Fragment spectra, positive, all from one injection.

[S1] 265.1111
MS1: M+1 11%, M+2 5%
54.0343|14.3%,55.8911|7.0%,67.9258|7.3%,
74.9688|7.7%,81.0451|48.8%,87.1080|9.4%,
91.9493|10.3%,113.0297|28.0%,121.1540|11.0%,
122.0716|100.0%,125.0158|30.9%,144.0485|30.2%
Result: Fragment formulas: 144.0485 C6H10NOS+, 122.0716 C6H8N3+, 81.0451 C4H5N2+, 54.0343 C3H4N+. Ion formula C12H17N4OS+; adduct and structure open. Observed at 640 s. Energy setting: 53.

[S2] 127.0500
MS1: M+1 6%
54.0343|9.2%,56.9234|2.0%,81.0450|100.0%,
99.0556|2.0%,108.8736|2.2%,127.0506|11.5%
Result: Main product ions: 81.0450 C4H5N2+, 54.0343 C3H4N+. Ion C5H7N2O2+, likely [M+H]+ of C5H6N2O2; structure open. Observed at 643 s. Energy setting: 53.
Possible structures for C5H6N2O2 [M+H]+ (probability): 4-imidazoleacetic acid, O=C(O)Cc1cnc[nH]1 (32%); 4,5-dihydropyrimidine-4-carboxylic acid, O=C(O)C1CC=NC=N1 (12%); something else (56%)

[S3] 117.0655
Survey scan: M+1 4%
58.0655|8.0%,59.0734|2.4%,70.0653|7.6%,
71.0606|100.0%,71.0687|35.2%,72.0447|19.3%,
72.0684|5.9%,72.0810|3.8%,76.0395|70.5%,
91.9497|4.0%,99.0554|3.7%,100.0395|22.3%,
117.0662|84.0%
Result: Main product ions: 76.0395 C2H6NO2+, 71.0606 C3H7N2+. Ion formula C4H9N2O2+; adduct and structure open. Observed at 653 s. Energy setting: 53.

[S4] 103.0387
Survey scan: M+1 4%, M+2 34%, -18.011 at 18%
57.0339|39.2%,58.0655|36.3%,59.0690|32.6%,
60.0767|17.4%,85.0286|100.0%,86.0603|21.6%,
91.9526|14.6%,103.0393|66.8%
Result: Fragments: 85.0286 C4H5O2+, 57.0339 C3H5O+. Ion formula C4H7O3+; adduct and structure open. May be an in-source fragment. Observed at 653 s. Energy setting: 53.

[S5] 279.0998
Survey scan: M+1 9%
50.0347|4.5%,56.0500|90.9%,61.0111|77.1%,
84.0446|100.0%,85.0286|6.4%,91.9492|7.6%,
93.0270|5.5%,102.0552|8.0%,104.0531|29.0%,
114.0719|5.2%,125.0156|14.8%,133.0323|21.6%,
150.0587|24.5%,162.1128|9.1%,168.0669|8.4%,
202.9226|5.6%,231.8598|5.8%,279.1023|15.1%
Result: The precursor loses C5H7NO3 (pyroglutamic acid) to 150.0587. [M+H]+ of C10H18N2O5S. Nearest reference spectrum gamma-Glutamylmethionine, O=C(CCC(N)C(=O)O)NC(CCSC)C(=O)O; the fit is partial, so an isomer is as likely. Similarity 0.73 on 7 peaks. Observed at 653 s. Energy setting: 53.

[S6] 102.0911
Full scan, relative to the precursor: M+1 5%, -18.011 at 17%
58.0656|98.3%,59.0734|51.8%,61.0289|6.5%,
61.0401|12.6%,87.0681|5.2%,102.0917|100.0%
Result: Ion formula C5H12NO+; adduct and structure open. May be an in-source fragment. Observed at 655 s. Energy setting: 53.

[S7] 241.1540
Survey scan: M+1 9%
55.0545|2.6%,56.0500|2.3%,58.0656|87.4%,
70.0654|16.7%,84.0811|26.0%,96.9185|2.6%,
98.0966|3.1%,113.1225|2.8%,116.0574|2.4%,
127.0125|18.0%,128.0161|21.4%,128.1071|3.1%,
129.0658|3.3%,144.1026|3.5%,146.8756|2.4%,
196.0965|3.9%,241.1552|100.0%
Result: Peaks explained: 84.0811 C5H10N+, 70.0654 C4H8N+, 58.0656 C3H8N+. Ion formula C12H21N2O3+; adduct and structure open. Observed at 662 s. Energy setting: 53.
Possible structures (probability): N,N-dimethyl-prolyl-proline, C[N+]1(C)CCCC1C(=O)N1CCCC1C(=O)O as [M]+ (30%); CN(C)CCC=CC(=O)N1CCCC1C(=O)O as [M+H]+ (in silico) (3%); something else (67%)

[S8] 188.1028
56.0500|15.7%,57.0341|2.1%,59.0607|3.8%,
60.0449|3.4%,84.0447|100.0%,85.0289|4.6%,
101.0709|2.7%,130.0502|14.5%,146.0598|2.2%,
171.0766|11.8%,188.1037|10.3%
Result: Fragments: 171.0766 C7H11N2O3+, 130.0502 C5H8NO3+, 84.0447 C4H6NO+, 56.0500 C3H6N+. Ion C7H14N3O3+, likely [M+H]+ of C7H13N3O3; structure open. Observed at 663 s. Energy setting: 53.
Possible structures for C7H13N3O3 [M+H]+ (probability): CC(=N)NC(=O)CCC(N)C(=O)O (in silico) (16%); 5-amino-2-(1-aminoethylideneamino)-5-oxopentanoic acid, CC(N)=NC(CCC(N)=O)C(=O)O (6%); N-acetyl-2-aminopentanediamide, CC(=O)NC(=O)C(N)CCC(N)=O (5%); CC(=O)NC(CCC(=N)N)C(=O)O (in silico) (4%); something else (69%)

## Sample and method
Sample origin: Rattus norvegicus
MS platform: Thermo Q Exactive Orbitrap
Material: serum
Health: control (group housed)
Time: 3 weeks treatment
Treatment: vehicle (saline)
Sample metadata: chromatography: HILIC; SeQuant ZIC-HILIC (150 x 2.1mm,5um); group: Control
Title: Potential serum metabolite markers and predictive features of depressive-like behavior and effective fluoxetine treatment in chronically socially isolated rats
